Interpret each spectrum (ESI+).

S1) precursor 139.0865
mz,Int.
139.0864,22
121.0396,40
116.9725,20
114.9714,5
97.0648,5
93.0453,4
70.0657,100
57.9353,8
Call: Fragment formulas: 97.0648 C6H9O+, 70.0657 C4H8N+. Ion formula C7H11N2O+; adduct and structure open. (p = 0.97). Eluted at 19 s.

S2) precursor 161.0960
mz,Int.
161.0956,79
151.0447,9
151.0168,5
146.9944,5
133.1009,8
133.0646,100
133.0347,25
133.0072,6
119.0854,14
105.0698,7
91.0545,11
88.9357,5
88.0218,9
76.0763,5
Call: Fragment formulas: 133.1009 C10H13+, 133.0646 C9H9O+, 119.0854 C9H11+, 105.0698 C8H9+, 91.0545 C7H7+. Ion formula C11H13O+; adduct and structure open. (p = 0.99). Eluted at 20 s.
Candidates, with the chance of each: Ethyl 3-phenylpropionate, CCOC(=O)CCc1ccccc1 as [M+H-H2O]+ (0.32); 3-(4-ethylphenyl)propanoic Acid, CCc1ccc(CCC(=O)O)cc1 as [M+H-H2O]+ (0.04); 1-(4-ethylphenyl)prop-2-en-1-one, C=CC(=O)c1ccc(CC)cc1 as [M+H]+ (0.04); none of these (0.60)

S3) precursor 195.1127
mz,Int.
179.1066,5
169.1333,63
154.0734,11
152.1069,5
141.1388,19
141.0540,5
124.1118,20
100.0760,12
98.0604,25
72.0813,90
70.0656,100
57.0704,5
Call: Ion formula C10H15N2O2+; adduct and structure open. (p = 0.94). Eluted at 21 s.
Candidates for C10H14N2O2 [M+H]+, with the chance of each: O=C1C2CCCN2C(=O)C2CCCN12 (0.35); C=CCC1NC(=O)C2CCCN2C1=O (0.07); 3,6-bis(prop-2-enyl)piperazine-2,5-dione, C=CCC1NC(=O)C(CC=C)NC1=O (0.05); none of these (0.53)

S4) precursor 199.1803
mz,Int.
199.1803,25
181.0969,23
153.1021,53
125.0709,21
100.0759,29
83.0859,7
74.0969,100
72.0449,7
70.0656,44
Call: Ion C11H23N2O+, likely [M+H]+ of C11H22N2O; structure open. Likely class: Organic carbonic acids and derivatives. (p = 0.96). Eluted at 22 s.
Candidates for C11H22N2O [M+H]+, with the chance of each: 3-cyclohexyl-1,1-diethylurea, CCN(CC)C(=O)NC1CCCCC1 (0.46); none of these (0.54)

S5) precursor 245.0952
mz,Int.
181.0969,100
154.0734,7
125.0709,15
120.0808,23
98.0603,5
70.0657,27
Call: Peaks explained: 181.0969 C9H13N2O2+, 70.0657 C4H8N+. Ion C10H17N2O3S+, likely [M+H]+ of C10H16N2O3S; structure open. Likely class: Carboxylic acids and derivatives. (p = 1.00). Eluted at 24 s.
Candidates for C10H16N2O3S [M+H]+, with the chance of each: Cyclo(L-Pro-OMet), C[S+]([O-])CCC1NC(=O)C2CCCN2C1=O (0.45); none of these (0.55)

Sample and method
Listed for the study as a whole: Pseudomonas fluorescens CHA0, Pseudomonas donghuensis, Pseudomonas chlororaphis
Instrument: Q Exactive HF
Preparation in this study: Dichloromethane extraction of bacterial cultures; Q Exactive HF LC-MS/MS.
Extract: dichloromethane
Title: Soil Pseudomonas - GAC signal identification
